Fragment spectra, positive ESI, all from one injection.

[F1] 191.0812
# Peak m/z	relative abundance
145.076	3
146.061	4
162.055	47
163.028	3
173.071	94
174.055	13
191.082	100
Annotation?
Likely formula C10H10N2O2 ([M+H]+, ion C10H11N2O2+). Confidence 0.84.

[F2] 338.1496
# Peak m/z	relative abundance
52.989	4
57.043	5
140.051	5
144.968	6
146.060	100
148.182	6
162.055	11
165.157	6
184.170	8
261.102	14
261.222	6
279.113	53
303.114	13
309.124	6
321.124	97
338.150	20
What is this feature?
Likely formula C19H19N3O3 ([M+H]+, ion C19H20N3O3+). Confidence 0.90.

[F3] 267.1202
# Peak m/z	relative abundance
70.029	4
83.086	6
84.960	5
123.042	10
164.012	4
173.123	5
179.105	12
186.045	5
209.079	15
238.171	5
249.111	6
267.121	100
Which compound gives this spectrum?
The ion is C12H20NaO5+. Confidence 0.94.

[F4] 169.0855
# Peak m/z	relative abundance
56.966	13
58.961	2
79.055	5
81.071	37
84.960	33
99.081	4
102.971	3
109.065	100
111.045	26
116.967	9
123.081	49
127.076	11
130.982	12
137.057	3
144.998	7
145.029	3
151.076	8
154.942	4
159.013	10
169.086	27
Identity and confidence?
Likely formula C9H12O3 ([M+H]+, ion C9H13O3+). Confidence 0.90.
Chance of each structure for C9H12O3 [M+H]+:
- 3-methyl-2-(3-oxobutyl)-2H-furan-5-one, CC(=O)CCC1OC(=O)C=C1C: 0.18
- 3,5-dimethyl-5-(2-oxopropyl)furan-2-one, CC(=O)CC1(C)C=C(C)C(=O)O1: 0.14
- CC(=O)CCC1=C(C)COC1=O (in silico): 0.07
- CC(=O)CC1OC(=O)C(C)=C1C (in silico): 0.03
- not listed: 0.58

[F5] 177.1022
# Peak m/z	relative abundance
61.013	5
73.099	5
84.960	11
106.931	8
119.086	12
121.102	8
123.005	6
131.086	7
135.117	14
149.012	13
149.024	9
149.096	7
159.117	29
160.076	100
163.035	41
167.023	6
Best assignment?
Likely formula C10H12N2O ([M+H]+, ion C10H13N2O+). Confidence 0.94.

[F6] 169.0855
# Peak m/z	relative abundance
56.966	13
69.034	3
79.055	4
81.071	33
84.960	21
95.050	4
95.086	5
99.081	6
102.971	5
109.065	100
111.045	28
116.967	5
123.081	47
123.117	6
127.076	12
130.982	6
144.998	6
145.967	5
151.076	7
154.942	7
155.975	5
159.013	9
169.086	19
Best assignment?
Assigned ions: 123.081 C8H11O+, 109.065 C7H9O+. Likely formula C9H12O3 ([M+H]+, ion C9H13O3+). Confidence 0.90.
Chance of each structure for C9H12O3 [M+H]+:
- 3-methyl-2-(3-oxobutyl)-2H-furan-5-one, CC(=O)CCC1OC(=O)C=C1C: 0.18
- 3,5-dimethyl-5-(2-oxopropyl)furan-2-one, CC(=O)CC1(C)C=C(C)C(=O)O1: 0.14
- CC(=O)CCC1=C(C)COC1=O (in silico): 0.07
- CC(=O)CC1OC(=O)C(C)=C1C (in silico): 0.03
- not listed: 0.58

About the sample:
Acquired on: Q Exactive
Preparation in this study: Commercial chemical standards in 96-well plate, positive-mode ESI, Q Exactive Orbitrap LC-MS/MS.
Method: positive ESI, Q Exactive Orbitrap
Run type: standard
Data set: MSMS-Chooser - GNPS00005
